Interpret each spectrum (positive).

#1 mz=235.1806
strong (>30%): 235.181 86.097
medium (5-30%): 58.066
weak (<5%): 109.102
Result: C14H23N2O+; most likely C14H22N2O as [M+H]+. No structure assigned. Class: Benzene and substituted derivatives. Retention 2.8 min.
Peak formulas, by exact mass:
235.181 C14H23N2O+ (precursor)
86.097 C5H12N+ loss of C9H11NO
58.066 C3H8N+ loss of C11H15NO

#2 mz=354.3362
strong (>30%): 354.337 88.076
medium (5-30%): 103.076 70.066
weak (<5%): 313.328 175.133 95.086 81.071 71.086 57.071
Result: Ion formula C22H44NO2+; adduct and structure open. Retention 2.9 min.
Candidates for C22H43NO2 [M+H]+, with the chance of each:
1-morpholin-4-yloctadecan-1-one, CCCCCCCCCCCCCCCCCC(=O)N1CCOCC1 0.17
not listed 0.83
Peak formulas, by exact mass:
354.337 C22H44NO2+ (precursor)
103.076 C5H11O2+
88.076 C4H10NO+
71.086 C5H11+
70.066 C4H8N+
57.071 C4H9+

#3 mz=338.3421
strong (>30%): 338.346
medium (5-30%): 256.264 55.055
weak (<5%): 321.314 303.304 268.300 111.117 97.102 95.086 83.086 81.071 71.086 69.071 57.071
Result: C22H43NO, [M+H]+: FA 22:1 amide or an isomer (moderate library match). Retention 3.0 min.
Peak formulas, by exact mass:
338.346 C22H44NO+ (precursor)
303.304 C22H39+ loss of H2O + NH3
256.264 C16H34NO+ loss of C6H10
111.117 C8H15+
97.102 C7H13+
95.086 C7H11+
83.086 C6H11+
81.071 C6H9+
71.086 C5H11+
69.071 C5H9+
57.071 C4H9+
55.055 C4H7+

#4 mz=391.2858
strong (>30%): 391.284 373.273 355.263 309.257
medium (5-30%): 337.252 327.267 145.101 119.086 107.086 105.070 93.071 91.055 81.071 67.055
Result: Ion formula C24H39O4+; adduct and structure open. Class: Steroids and steroid derivatives. Retention 3.1 min.
Peak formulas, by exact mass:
391.284 C24H39O4+ (precursor)
373.273 C24H37O3+ loss of H2O
355.263 C24H35O2+ loss of 2 H2O
337.252 C24H33O+ loss of 3 H2O
309.257 C23H33+ loss of CH6O4
145.101 C11H13+
119.086 C9H11+
107.086 C8H11+
105.070 C8H9+
93.071 C7H9+
91.055 C7H7+
81.071 C6H9+
67.055 C5H7+

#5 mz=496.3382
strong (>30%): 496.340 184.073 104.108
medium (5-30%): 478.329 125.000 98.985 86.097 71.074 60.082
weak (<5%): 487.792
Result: [M+H]+ of LPC 16:0, C24H50NO7P (rule-based lipid annotation). The spectrum gives chain length, not branching or attachment site. Retention 3.2 min.
Peak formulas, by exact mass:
496.340 C24H51NO7P+ (precursor)
478.329 C24H49NO6P+ loss of H2O
184.073 C5H15NO4P+
125.000 C2H6O4P+
104.108 C5H14NO+
98.985 H4O4P+
86.097 C5H12N+
60.082 C3H10N+

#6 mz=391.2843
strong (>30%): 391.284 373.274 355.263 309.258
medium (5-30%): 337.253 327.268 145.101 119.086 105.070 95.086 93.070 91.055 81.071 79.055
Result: C24H38O4, seen as [M+H]+. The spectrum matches 12-Ketolithocholic acid, CC(CCC(=O)O)C1CCC2C3CCC4CC(O)CCC4(C)C3CC(=O)C12C (MSI level 2). Stereochemistry is not determined. Retention 3.3 min.
Peak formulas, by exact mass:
391.284 C24H39O4+ (precursor)
373.274 C24H37O3+ loss of H2O
355.263 C24H35O2+ loss of 2 H2O
337.253 C24H33O+ loss of 3 H2O
327.268 C23H35O+ loss of CH2O2 + H2O
309.258 C23H33+ loss of CH6O4
145.101 C11H13+
119.086 C9H11+
105.070 C8H9+
95.086 C7H11+
93.070 C7H9+
91.055 C7H7+
81.071 C6H9+
79.055 C6H7+

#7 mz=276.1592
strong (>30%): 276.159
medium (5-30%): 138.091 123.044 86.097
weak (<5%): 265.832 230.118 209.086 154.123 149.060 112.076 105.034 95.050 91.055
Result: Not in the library, but it fragments like Piperanine (O=C(C=CCCc1ccc2c(c1)OCO2)N1CCCCC1) offset by -12.0000 = -C. Formula C16H21NO3, [M+H]+. The formula is firmer than the structure. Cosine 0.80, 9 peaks. Retention 3.4 min.
Peak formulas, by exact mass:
276.159 C16H22NO3+ (precursor)
154.123 C9H16NO+ loss of C7H6O2
149.060 C9H9O2+ loss of C7H13NO
138.091 C8H12NO+ loss of C8H10O2
123.044 C7H7O2+ loss of C9H15NO
112.076 C6H10NO+ loss of C10H12O2
86.097 C5H12N+ loss of C11H10O3

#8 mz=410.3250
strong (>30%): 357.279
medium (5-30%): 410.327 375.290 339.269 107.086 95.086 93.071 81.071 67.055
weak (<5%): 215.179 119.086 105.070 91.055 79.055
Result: Tentative: ChenoDeoxyCholic acid (C24H40O4, [M+NH4]+), CC(CCC(=O)O)C1CCC2C3C(O)CC4CC(O)CCC4(C)C3CCC12C, or a close isomer. Could also be Deoxycholic acid (CC(CCC(=O)O)C1CCC2C3CCC4CC(O)CCC4(C)C3CC(O)C12C). Retention 3.5 min.
Peak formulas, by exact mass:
410.327 C24H44NO4+ (precursor)
375.290 C24H39O3+ loss of H2O + NH3
357.279 C24H37O2+ loss of 2 H2O + NH3
339.269 C24H35O+ loss of H9NO3
215.179 C16H23+ loss of C8H21NO4
119.086 C9H11+
107.086 C8H11+
105.070 C8H9+
95.086 C7H11+
93.071 C7H9+
91.055 C7H7+
81.071 C6H9+
79.055 C6H7+
67.055 C5H7+

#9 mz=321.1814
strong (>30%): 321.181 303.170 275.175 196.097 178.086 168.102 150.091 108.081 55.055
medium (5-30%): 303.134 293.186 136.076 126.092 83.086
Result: C17H25N2O4+; most likely C17H24N2O4 as [M+H]+. No structure assigned. Retention 3.6 min.
Peak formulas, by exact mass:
321.181 C17H25N2O4+ (precursor)
303.170 C17H23N2O3+ loss of H2O
293.186 C16H25N2O3+ loss of CO
275.175 C16H23N2O2+ loss of CH2O2
196.097 C10H14NO3+ loss of C7H11NO
178.086 C10H12NO2+ loss of C7H13NO2
168.102 C9H14NO2+ loss of C8H11NO2
150.091 C9H12NO+ loss of C8H13NO3
136.076 C8H10NO+ loss of C9H15NO3
126.092 C7H12NO+ loss of C10H13NO3
108.081 C7H10N+
83.086 C6H11+
55.055 C4H7+

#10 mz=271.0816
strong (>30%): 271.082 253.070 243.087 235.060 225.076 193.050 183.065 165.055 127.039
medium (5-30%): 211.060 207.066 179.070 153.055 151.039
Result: C12H15O7+; most likely C12H14O7 as [M+H]+. No structure assigned. Retention 4.0 min.
Peak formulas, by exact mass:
271.082 C12H15O7+ (precursor)
253.070 C12H13O6+ loss of H2O
243.087 C11H15O6+ loss of CO
235.060 C12H11O5+ loss of 2 H2O
225.076 C11H13O5+ loss of CH2O2
211.060 C10H11O5+ loss of C2H4O2
207.066 C11H11O4+ loss of CH2O2 + H2O
193.050 C10H9O4+ loss of C2H6O3
183.065 C9H11O4+ loss of C3H4O3
179.070 C10H11O3+ loss of C2H4O4
165.055 C9H9O3+ loss of C3H6O4
153.055 C8H9O3+ loss of C4H6O4
151.039 C8H7O3+ loss of C4H8O4
127.039 C6H7O3+ loss of C6H8O4

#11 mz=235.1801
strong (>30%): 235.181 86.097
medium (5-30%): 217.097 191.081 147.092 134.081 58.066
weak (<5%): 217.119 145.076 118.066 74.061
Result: C14H23N2O+; most likely C14H22N2O as [M+H]+. No structure assigned. Retention 4.2 min.
Peak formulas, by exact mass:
235.181 C14H23N2O+ (precursor)
147.092 C9H11N2+ loss of C5H12O
86.097 C5H12N+ loss of C9H11NO
74.061 C3H8NO+ loss of C11H15N
58.066 C3H8N+ loss of C11H15NO

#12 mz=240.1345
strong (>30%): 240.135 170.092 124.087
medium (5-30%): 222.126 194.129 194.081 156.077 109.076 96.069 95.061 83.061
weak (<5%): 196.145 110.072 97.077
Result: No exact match. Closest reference: N-Acetyl-3-methylhistidine, CC(=O)NC(Cc1cncn1C)C(=O)O ([M+H]+ 212.1030), shifted by +28.0313 (+C2H4). That gives C11H17N3O3 ([M+H]+). The scaffold is a hypothesis. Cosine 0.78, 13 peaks. Retention 4.5 min.
Peak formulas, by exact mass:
240.135 C11H18N3O3+ (precursor)
196.145 C10H18N3O+ loss of CO2
194.129 C10H16N3O+ loss of CH2O2
194.081 C10H12NO3+ loss of CH6N2
170.092 C7H12N3O2+ loss of C4H6O
124.087 C6H10N3+ loss of C5H8O3
109.076 C6H9N2+ loss of C5H9NO3
97.077 C5H9N2+ loss of C6H9NO3
95.061 C5H7N2+ loss of C6H11NO3
83.061 C4H7N2+ loss of C7H11NO3

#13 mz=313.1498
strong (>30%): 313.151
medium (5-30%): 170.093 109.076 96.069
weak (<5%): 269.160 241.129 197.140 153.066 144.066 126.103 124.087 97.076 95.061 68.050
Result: C13H21N4O5+; most likely C13H20N4O5 as [M+H]+. No structure assigned. Retention 5.9 min.
Candidates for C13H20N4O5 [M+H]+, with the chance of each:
CC(O)C(=O)NCCC(=O)NC(Cc1cncn1C)C(=O)O (in silico) 0.08
CC(NCCC(=O)NC(Cc1cncn1C)C(=O)O)C(=O)O 0.03
not listed 0.89
Peak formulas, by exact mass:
313.151 C13H21N4O5+ (precursor)
241.129 C10H17N4O3+ loss of C3H4O2
197.140 C9H17N4O+ loss of C4H4O4
170.093 C7H12N3O2+ loss of C6H9NO3
153.066 C7H9N2O2+ loss of C6H12N2O3
144.066 C6H10NO3+ loss of C7H11N3O2
126.103 C6H12N3+ loss of C7H9NO5
124.087 C6H10N3+ loss of C7H11NO5
109.076 C6H9N2+
97.076 C5H9N2+
95.061 C5H7N2+
68.050 C4H6N+

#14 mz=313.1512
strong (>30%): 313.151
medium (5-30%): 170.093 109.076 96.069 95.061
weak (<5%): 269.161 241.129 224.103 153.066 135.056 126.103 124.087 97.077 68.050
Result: C13H21N4O5+; most likely C13H20N4O5 as [M+H]+. No structure assigned. Retention 5.9 min.
Candidates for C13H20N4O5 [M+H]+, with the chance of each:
CC(O)C(=O)NCCC(=O)NC(Cc1cncn1C)C(=O)O (in silico) 0.08
CC(NCCC(=O)NC(Cc1cncn1C)C(=O)O)C(=O)O 0.03
not listed 0.89
Peak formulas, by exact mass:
313.151 C13H21N4O5+ (precursor)
269.161 C12H21N4O3+ loss of CO2
241.129 C10H17N4O3+ loss of C3H4O2
224.103 C10H14N3O3+ loss of C3H7NO2
170.093 C7H12N3O2+ loss of C6H9NO3
153.066 C7H9N2O2+ loss of C6H12N2O3
135.056 C7H7N2O+ loss of C6H14N2O4
126.103 C6H12N3+ loss of C7H9NO5
124.087 C6H10N3+ loss of C7H11NO5
109.076 C6H9N2+
97.077 C5H9N2+
95.061 C5H7N2+
68.050 C4H6N+

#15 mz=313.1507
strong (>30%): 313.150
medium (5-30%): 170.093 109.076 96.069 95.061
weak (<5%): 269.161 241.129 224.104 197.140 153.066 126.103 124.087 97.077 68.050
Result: C13H21N4O5+; most likely C13H20N4O5 as [M+H]+. No structure assigned. Retention 6.0 min.
Candidates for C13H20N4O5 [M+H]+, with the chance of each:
CC(O)C(=O)NCCC(=O)NC(Cc1cncn1C)C(=O)O (in silico) 0.08
CC(NCCC(=O)NC(Cc1cncn1C)C(=O)O)C(=O)O 0.03
not listed 0.89
Peak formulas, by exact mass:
313.150 C13H21N4O5+ (precursor)
269.161 C12H21N4O3+ loss of CO2
241.129 C10H17N4O3+ loss of C3H4O2
224.104 C10H14N3O3+ loss of C3H7NO2
197.140 C9H17N4O+ loss of C4H4O4
170.093 C7H12N3O2+ loss of C6H9NO3
153.066 C7H9N2O2+ loss of C6H12N2O3
126.103 C6H12N3+ loss of C7H9NO5
124.087 C6H10N3+ loss of C7H11NO5
109.076 C6H9N2+
97.077 C5H9N2+
95.061 C5H7N2+
68.050 C4H6N+

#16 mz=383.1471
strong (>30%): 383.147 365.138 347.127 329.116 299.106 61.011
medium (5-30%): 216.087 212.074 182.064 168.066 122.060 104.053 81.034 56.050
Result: C14H27N2O8S+; most likely C14H26N2O8S as [M+H]+. No structure assigned. Retention 6.4 min.
Candidates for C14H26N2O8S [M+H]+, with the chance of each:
CSCCC(NCC(=O)C(O)C(O)C(O)CO)C(=O)NC(C)C(=O)O (in silico) 0.09
CSCCC(NC(=O)C(C)NCC(=O)C(O)C(O)C(O)CO)C(=O)O (in silico) 0.03
not listed 0.88
Peak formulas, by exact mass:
383.147 C14H27N2O8S+ (precursor)
365.138 C14H25N2O7S+ loss of H2O
347.127 C14H23N2O6S+ loss of 2 H2O
329.116 C14H21N2O5S+ loss of 3 H2O
299.106 C13H19N2O4S+ loss of CH8O4
216.087 C9H14NO5+ loss of C5H13NO3S
182.064 C9H12NOS+
168.066 C8H10NO3+
122.060 C7H8NO+
104.053 C4H10NS+
81.034 C5H5O+
61.011 C2H5S+
56.050 C3H6N+

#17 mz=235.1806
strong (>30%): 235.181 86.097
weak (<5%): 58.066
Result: C14H23N2O+; most likely C14H22N2O as [M+H]+. No structure assigned. Retention 6.4 min.
Peak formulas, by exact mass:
235.181 C14H23N2O+ (precursor)
86.097 C5H12N+ loss of C9H11NO

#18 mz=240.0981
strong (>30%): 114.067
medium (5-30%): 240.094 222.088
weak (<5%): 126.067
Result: Formula only (level 4): C10H13N3O4, [M+H]+. Retention 6.4 min.
Peak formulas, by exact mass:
222.088 C10H12N3O3+ loss of H2O
126.067 C5H8N3O+ loss of C5H6O3
114.067 C4H8N3O+ loss of C6H6O3

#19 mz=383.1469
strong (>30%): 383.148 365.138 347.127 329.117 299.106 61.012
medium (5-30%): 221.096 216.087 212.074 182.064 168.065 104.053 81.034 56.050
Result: C14H27N2O8S+; most likely C14H26N2O8S as [M+H]+. No structure assigned. Class: Carboxylic acids and derivatives. Retention 6.5 min.
Candidates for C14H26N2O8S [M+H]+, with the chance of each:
CSCCC(NCC(=O)C(O)C(O)C(O)CO)C(=O)NC(C)C(=O)O (in silico) 0.09
CSCCC(NC(=O)C(C)NCC(=O)C(O)C(O)C(O)CO)C(=O)O (in silico) 0.03
not listed 0.88
Peak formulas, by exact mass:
383.148 C14H27N2O8S+ (precursor)
365.138 C14H25N2O7S+ loss of H2O
347.127 C14H23N2O6S+ loss of 2 H2O
329.117 C14H21N2O5S+ loss of 3 H2O
299.106 C13H19N2O4S+ loss of CH8O4
221.096 C8H17N2O3S+ loss of C6H10O5
216.087 C9H14NO5+ loss of C5H13NO3S
182.064 C9H12NOS+
168.065 C8H10NO3+
104.053 C4H10NS+
81.034 C5H5O+
61.012 C2H5S+
56.050 C3H6N+

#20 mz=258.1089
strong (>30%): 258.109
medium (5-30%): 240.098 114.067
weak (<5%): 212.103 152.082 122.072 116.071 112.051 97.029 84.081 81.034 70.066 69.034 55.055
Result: Tentative composition C10H16N3O5+. Retention 6.7 min.
Peak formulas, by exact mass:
258.109 C10H16N3O5+ (precursor)
240.098 C10H14N3O4+ loss of H2O
212.103 C9H14N3O3+ loss of CH2O2
152.082 C7H10N3O+ loss of C3H6O4
122.072 C6H8N3+ loss of C4H8O5
114.067 C4H8N3O+ loss of C6H8O4
112.051 C4H6N3O+ loss of C6H10O4
97.029 C5H5O2+ loss of C5H11N3O3
84.081 C5H10N+ loss of C5H6N2O5
81.034 C5H5O+ loss of C5H11N3O4
70.066 C4H8N+ loss of C6H8N2O5
55.055 C4H7+

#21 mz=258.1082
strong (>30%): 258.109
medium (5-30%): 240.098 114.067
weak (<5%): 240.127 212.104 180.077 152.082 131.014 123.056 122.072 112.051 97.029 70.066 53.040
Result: Tentative composition C10H16N3O5+. Retention 6.7 min.
Peak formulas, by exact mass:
258.109 C10H16N3O5+ (precursor)
240.098 C10H14N3O4+ loss of H2O
212.104 C9H14N3O3+ loss of CH2O2
180.077 C8H10N3O2+ loss of C2H6O3
152.082 C7H10N3O+ loss of C3H6O4
123.056 C6H7N2O+ loss of C4H9NO4
122.072 C6H8N3+ loss of C4H8O5
114.067 C4H8N3O+ loss of C6H8O4
97.029 C5H5O2+ loss of C5H11N3O3

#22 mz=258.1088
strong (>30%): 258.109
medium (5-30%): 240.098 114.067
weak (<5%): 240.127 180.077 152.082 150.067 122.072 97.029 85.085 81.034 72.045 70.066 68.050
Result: Tentative composition C10H16N3O5+. Retention 6.8 min.
Peak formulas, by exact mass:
258.109 C10H16N3O5+ (precursor)
240.098 C10H14N3O4+ loss of H2O
152.082 C7H10N3O+ loss of C3H6O4
150.067 C7H8N3O+ loss of C3H8O4
122.072 C6H8N3+ loss of C4H8O5
114.067 C4H8N3O+ loss of C6H8O4
97.029 C5H5O2+ loss of C5H11N3O3
81.034 C5H5O+ loss of C5H11N3O4

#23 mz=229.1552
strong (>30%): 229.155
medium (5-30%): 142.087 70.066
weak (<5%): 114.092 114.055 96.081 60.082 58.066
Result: Ion formula C11H21N2O3+; adduct and structure open. Retention 6.9 min.
Candidates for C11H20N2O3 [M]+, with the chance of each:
Tmap, CC(C(=O)N1CCCC1C(=O)[O-])[N+](C)(C)C 0.30
not listed 0.70
Peak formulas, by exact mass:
229.155 C11H21N2O3+ (precursor)
142.087 C7H12NO2+ loss of C4H9NO
114.055 C5H8NO2+ loss of C6H13NO
96.081 C6H10N+ loss of C5H11NO3
70.066 C4H8N+ loss of C7H13NO3
60.082 C3H10N+ loss of C8H11NO3
58.066 C3H8N+ loss of C8H13NO3

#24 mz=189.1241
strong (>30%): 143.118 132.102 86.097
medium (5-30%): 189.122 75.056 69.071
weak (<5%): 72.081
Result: C8H16N2O3, seen as [M+H]+. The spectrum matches Gly-Ile, CCC(C)C(N=C(O)CN)C(=O)O (MSI level 2). The spectrum does not separate it from Gly-Leu (CC(C)CC(NC(=O)CN)C(=O)O). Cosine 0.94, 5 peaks. Retention 7.0 min.
Peak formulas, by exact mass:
189.122 C8H17N2O3+ (precursor)
143.118 C7H15N2O+ loss of CH2O2
132.102 C6H14NO2+ loss of C2H3NO
86.097 C5H12N+ loss of C3H5NO3
75.056 C2H7N2O+ loss of C6H10O2
69.071 C5H9+ loss of C3H8N2O3

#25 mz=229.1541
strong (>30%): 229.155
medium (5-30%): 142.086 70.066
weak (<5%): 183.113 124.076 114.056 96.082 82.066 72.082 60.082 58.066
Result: Ion formula C11H21N2O3+; adduct and structure open. Retention 7.1 min.
Candidates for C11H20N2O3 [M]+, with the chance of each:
Tmap, CC(C(=O)N1CCCC1C(=O)[O-])[N+](C)(C)C 0.30
not listed 0.70
Peak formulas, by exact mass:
229.155 C11H21N2O3+ (precursor)
183.113 C9H15N2O2+ loss of C2H6O
142.086 C7H12NO2+ loss of C4H9NO
114.056 C5H8NO2+ loss of C6H13NO
96.082 C6H10N+ loss of C5H11NO3
82.066 C5H8N+ loss of C6H13NO3
72.082 C4H10N+ loss of C7H11NO3
70.066 C4H8N+ loss of C7H13NO3
60.082 C3H10N+ loss of C8H11NO3
58.066 C3H8N+ loss of C8H13NO3

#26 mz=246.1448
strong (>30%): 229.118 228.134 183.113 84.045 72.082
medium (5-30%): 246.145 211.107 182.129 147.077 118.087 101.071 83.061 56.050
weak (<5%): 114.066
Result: C10H20N3O4+; most likely C10H19N3O4 as [M+H]+. No structure assigned. Class: Carboxylic acids and derivatives. Retention 7.6 min.
Candidates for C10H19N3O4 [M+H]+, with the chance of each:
Glutaminyl-Valine, CC(C)C(NC(=O)C(N)CCC(N)=O)C(=O)O 0.45
not listed 0.55
Peak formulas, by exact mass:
246.145 C10H20N3O4+ (precursor)
229.118 C10H17N2O4+ loss of NH3
228.134 C10H18N3O3+ loss of H2O
211.107 C10H15N2O3+ loss of H2O + NH3
183.113 C9H15N2O2+ loss of CH5NO2
182.129 C9H16N3O+ loss of CH2O2 + H2O
147.077 C5H11N2O3+ loss of C5H9NO
118.087 C5H12NO2+ loss of C5H8N2O2
114.066 C4H8N3O+ loss of C6H12O3
101.071 C4H9N2O+ loss of C6H11NO3
84.045 C4H6NO+ loss of C6H14N2O3
83.061 C4H7N2+ loss of C6H13NO4
72.082 C4H10N+ loss of C6H10N2O4
56.050 C3H6N+ loss of C7H14N2O4

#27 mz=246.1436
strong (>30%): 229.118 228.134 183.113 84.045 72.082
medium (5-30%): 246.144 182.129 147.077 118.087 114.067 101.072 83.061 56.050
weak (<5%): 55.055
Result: C10H20N3O4+; most likely C10H19N3O4 as [M+H]+. No structure assigned. Retention 7.7 min.
Candidates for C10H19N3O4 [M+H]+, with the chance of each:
Glutaminyl-Valine, CC(C)C(NC(=O)C(N)CCC(N)=O)C(=O)O 0.45
not listed 0.55
Peak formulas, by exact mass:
246.144 C10H20N3O4+ (precursor)
229.118 C10H17N2O4+ loss of NH3
228.134 C10H18N3O3+ loss of H2O
183.113 C9H15N2O2+ loss of CH5NO2
182.129 C9H16N3O+ loss of CH2O2 + H2O
147.077 C5H11N2O3+ loss of C5H9NO
118.087 C5H12NO2+ loss of C5H8N2O2
114.067 C4H8N3O+ loss of C6H12O3
101.072 C4H9N2O+ loss of C6H11NO3
84.045 C4H6NO+ loss of C6H14N2O3
83.061 C4H7N2+ loss of C6H13NO4
72.082 C4H10N+ loss of C6H10N2O4
56.050 C3H6N+ loss of C7H14N2O4
55.055 C4H7+ loss of C6H13N3O4

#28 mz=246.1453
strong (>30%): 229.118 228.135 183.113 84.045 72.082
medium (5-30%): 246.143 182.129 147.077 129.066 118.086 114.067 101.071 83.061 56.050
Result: C10H20N3O4+; most likely C10H19N3O4 as [M+H]+. No structure assigned. Retention 7.7 min.
Candidates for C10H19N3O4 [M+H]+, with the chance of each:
Glutaminyl-Valine, CC(C)C(NC(=O)C(N)CCC(N)=O)C(=O)O 0.45
not listed 0.55
Peak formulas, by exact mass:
246.143 C10H20N3O4+ (precursor)
229.118 C10H17N2O4+ loss of NH3
228.135 C10H18N3O3+ loss of H2O
183.113 C9H15N2O2+ loss of CH5NO2
182.129 C9H16N3O+ loss of CH2O2 + H2O
147.077 C5H11N2O3+ loss of C5H9NO
129.066 C5H9N2O2+ loss of C5H11NO2
118.086 C5H12NO2+ loss of C5H8N2O2
114.067 C4H8N3O+ loss of C6H12O3
101.071 C4H9N2O+ loss of C6H11NO3
84.045 C4H6NO+ loss of C6H14N2O3
83.061 C4H7N2+ loss of C6H13NO4
72.082 C4H10N+ loss of C6H10N2O4
56.050 C3H6N+ loss of C7H14N2O4

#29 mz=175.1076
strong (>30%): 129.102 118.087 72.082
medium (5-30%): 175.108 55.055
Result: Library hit: Gly-Val; C7H14N2O3; [M+H]+; CC(C)C(N=C(O)CN)C(=O)O. Could also be CC(CC(N)=O)NC(C)C(=O)O. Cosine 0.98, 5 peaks. Retention 7.9 min.
Peak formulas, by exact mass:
175.108 C7H15N2O3+ (precursor)
129.102 C6H13N2O+ loss of CH2O2
118.087 C5H12NO2+ loss of C2H3NO
72.082 C4H10N+ loss of C3H5NO3
55.055 C4H7+ loss of C3H8N2O3

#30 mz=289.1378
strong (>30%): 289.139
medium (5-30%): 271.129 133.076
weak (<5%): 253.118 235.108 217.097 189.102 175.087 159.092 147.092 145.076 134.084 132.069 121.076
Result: C12H21N2O6+; most likely C12H20N2O6 as [M+H]+. No structure assigned. Class: Diazines. Retention 8.3 min.
Candidates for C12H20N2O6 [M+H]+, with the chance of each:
4-[6-(2,3,4-trihydroxybutyl)pyrazin-2-yl]butane-1,2,3-triol, OCC(O)C(O)Cc1cncc(CC(O)C(O)CO)n1 0.15
4-[5-(2,3,4-trihydroxybutyl)pyrazin-2-yl]butane-1,2,3-triol, OCC(O)C(O)Cc1cnc(CC(O)C(O)CO)cn1 (in silico) 0.08
OCC(O)CC(O)c1cnc(CC(O)C(O)CO)cn1 0.05
1-[5-(3,4-dihydroxybutyl)pyrazin-2-yl]butane-1,2,3,4-tetrol, OCC(O)CCc1cnc(C(O)C(O)C(O)CO)cn1 0.04
not listed 0.68
Peak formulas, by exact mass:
289.139 C12H21N2O6+ (precursor)
271.129 C12H19N2O5+ loss of H2O
253.118 C12H17N2O4+ loss of 2 H2O
235.108 C12H15N2O3+ loss of 3 H2O
217.097 C12H13N2O2+ loss of H8O4
189.102 C11H13N2O+ loss of CH8O5
175.087 C10H11N2O+ loss of C2H10O5
159.092 C10H11N2+ loss of C2H10O6
147.092 C9H11N2+ loss of C3H10O6
145.076 C9H9N2+ loss of C3H12O6
134.084 C8H10N2+•
133.076 C8H9N2+ loss of C4H12O6
132.069 C8H8N2+•
121.076 C7H9N2+ loss of C5H12O6

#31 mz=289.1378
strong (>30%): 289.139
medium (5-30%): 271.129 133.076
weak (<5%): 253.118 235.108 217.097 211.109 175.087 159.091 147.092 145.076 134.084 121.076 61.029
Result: C12H21N2O6+; most likely C12H20N2O6 as [M+H]+. No structure assigned. Retention 8.3 min.
Candidates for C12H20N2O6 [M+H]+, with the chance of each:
4-[6-(2,3,4-trihydroxybutyl)pyrazin-2-yl]butane-1,2,3-triol, OCC(O)C(O)Cc1cncc(CC(O)C(O)CO)n1 0.15
4-[5-(2,3,4-trihydroxybutyl)pyrazin-2-yl]butane-1,2,3-triol, OCC(O)C(O)Cc1cnc(CC(O)C(O)CO)cn1 (in silico) 0.08
OCC(O)CC(O)c1cnc(CC(O)C(O)CO)cn1 0.05
1-[5-(3,4-dihydroxybutyl)pyrazin-2-yl]butane-1,2,3,4-tetrol, OCC(O)CCc1cnc(C(O)C(O)C(O)CO)cn1 0.04
not listed 0.68
Peak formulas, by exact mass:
289.139 C12H21N2O6+ (precursor)
271.129 C12H19N2O5+ loss of H2O
253.118 C12H17N2O4+ loss of 2 H2O
235.108 C12H15N2O3+ loss of 3 H2O
217.097 C12H13N2O2+ loss of H8O4
211.109 C10H15N2O3+ loss of C2H6O3
175.087 C10H11N2O+ loss of C2H10O5
159.091 C10H11N2+ loss of C2H10O6
147.092 C9H11N2+ loss of C3H10O6
145.076 C9H9N2+ loss of C3H12O6
134.084 C8H10N2+•
133.076 C8H9N2+ loss of C4H12O6
121.076 C7H9N2+ loss of C5H12O6
61.029 C2H5O2+

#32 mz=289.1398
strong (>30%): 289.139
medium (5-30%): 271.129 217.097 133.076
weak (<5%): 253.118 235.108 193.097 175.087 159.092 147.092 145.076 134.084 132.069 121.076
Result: C12H21N2O6+; most likely C12H20N2O6 as [M+H]+. No structure assigned. Retention 8.3 min.
Candidates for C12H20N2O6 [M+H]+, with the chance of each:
4-[6-(2,3,4-trihydroxybutyl)pyrazin-2-yl]butane-1,2,3-triol, OCC(O)C(O)Cc1cncc(CC(O)C(O)CO)n1 0.15
4-[5-(2,3,4-trihydroxybutyl)pyrazin-2-yl]butane-1,2,3-triol, OCC(O)C(O)Cc1cnc(CC(O)C(O)CO)cn1 (in silico) 0.08
OCC(O)CC(O)c1cnc(CC(O)C(O)CO)cn1 0.05
1-[5-(3,4-dihydroxybutyl)pyrazin-2-yl]butane-1,2,3,4-tetrol, OCC(O)CCc1cnc(C(O)C(O)C(O)CO)cn1 0.04
not listed 0.68
Peak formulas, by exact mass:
289.139 C12H21N2O6+ (precursor)
271.129 C12H19N2O5+ loss of H2O
253.118 C12H17N2O4+ loss of 2 H2O
235.108 C12H15N2O3+ loss of 3 H2O
217.097 C12H13N2O2+ loss of H8O4
193.097 C10H13N2O2+ loss of C2H8O4
175.087 C10H11N2O+ loss of C2H10O5
159.092 C10H11N2+ loss of C2H10O6
147.092 C9H11N2+ loss of C3H10O6
145.076 C9H9N2+ loss of C3H12O6
134.084 C8H10N2+•
133.076 C8H9N2+ loss of C4H12O6
132.069 C8H8N2+•
121.076 C7H9N2+ loss of C5H12O6

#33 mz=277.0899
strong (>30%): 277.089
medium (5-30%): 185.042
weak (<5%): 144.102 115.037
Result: Ion formula C9H18NaO8+; adduct and structure open. Retention 8.5 min.
Candidates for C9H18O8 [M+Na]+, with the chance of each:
OCC(O)COC1OC(CO)C(O)C(O)C1O 0.35
2-(alpha-galactosyl)glycerol, OCC(CO)OC1OC(CO)C(O)C(O)C1O 0.20
1-O-glyceryl beta-galactofuranoside, OCC(O)COC1OC(C(O)CO)C(O)C1O 0.06
5-(2,3-dihydroxypropoxy)-2-(hydroxymethyl)oxane-3,4,5-triol, OCC(O)COC1(O)COC(CO)C(O)C1O 0.04
OCC(O)COC1(O)COC(C(O)CO)C1O 0.03
not listed 0.32
Peak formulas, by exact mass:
277.089 C9H18NaO8+ (precursor)
185.042 C6H10NaO5+ loss of C3H8O3
115.037 C3H8NaO3+ loss of C6H10O5

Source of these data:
Species: Homo sapiens
Instrument: Thermo Q Exactive HF hybrid Orbitrap
Study design: Global polar stool metabolomics in children at high risk of peanut allergy, comparing those who developed peanut allergy with those who stayed tolerant. Stool was sampled in infancy and again in mid-childhood from the same children.
Sample: material: feces; clinical group: not peanut allergic (tolerant); allergic infant: Tolerant 8 yrs; chromatography: HILIC; SeQuant ZIC-pHILIC (150 x 2.1 mm,5um)
Dataset: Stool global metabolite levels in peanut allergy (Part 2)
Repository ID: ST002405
